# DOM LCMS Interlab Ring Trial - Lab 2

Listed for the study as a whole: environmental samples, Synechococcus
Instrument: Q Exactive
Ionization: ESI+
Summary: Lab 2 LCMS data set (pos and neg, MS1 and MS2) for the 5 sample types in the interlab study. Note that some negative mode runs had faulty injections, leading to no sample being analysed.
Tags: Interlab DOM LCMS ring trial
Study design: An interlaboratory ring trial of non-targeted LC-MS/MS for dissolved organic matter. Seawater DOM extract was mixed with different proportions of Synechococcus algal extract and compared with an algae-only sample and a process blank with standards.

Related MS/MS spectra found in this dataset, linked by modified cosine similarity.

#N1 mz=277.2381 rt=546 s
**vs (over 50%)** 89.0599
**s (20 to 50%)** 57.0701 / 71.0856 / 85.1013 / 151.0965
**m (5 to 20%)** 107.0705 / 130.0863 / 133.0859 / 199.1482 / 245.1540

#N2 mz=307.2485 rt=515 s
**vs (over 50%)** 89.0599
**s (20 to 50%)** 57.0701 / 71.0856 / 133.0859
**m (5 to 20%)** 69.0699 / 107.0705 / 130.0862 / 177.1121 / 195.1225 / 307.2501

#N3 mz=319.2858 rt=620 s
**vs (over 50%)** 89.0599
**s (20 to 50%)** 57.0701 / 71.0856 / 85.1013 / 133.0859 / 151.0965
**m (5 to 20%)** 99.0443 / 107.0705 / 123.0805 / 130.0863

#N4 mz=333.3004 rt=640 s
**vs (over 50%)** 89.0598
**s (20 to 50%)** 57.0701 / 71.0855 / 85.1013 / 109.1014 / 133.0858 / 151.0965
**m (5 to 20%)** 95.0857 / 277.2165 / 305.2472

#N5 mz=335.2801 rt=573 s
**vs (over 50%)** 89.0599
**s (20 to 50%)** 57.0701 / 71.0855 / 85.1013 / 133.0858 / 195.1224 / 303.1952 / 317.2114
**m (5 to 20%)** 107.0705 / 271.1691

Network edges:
N4 vs N3: delta m/z 14.0146, +CH2
N3 vs N1: delta m/z 42.0478, +C3H6
N2 vs N1: delta m/z 30.0105, +CH2O
N5 vs N1: delta m/z 58.0421, +C3H6O

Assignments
N3: Level 2: Triethylene Glycol Monododecyl Ether | C18H38O4 | [M+H]+ | CCCCCCCCCCCCOCCOCCOCCO Branching and double-bond position are not determined by this spectrum.
N4: Ion C19H41O4+, likely [M+H]+ of C19H40O4; structure open.
N1: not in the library; C15H32O4 as [M+H]+, related to N3 by -C3H6. Most simply C3H6 fewer (shorter chain), position undetermined.
N2: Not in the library, but it fragments like 3,6,9,12-Tetraoxatetracosan-1-ol (CCCCCCCCCCCCOCCOCCOCCOCCO) offset by -56.0626 = -C4H8. Likely C16H34O5, observed as [M+H]+. The formula is firmer than the structure.
N5: Ion C18H39O5+, likely [M+H]+ of C18H38O5; structure open. Class: Organooxygen compounds.
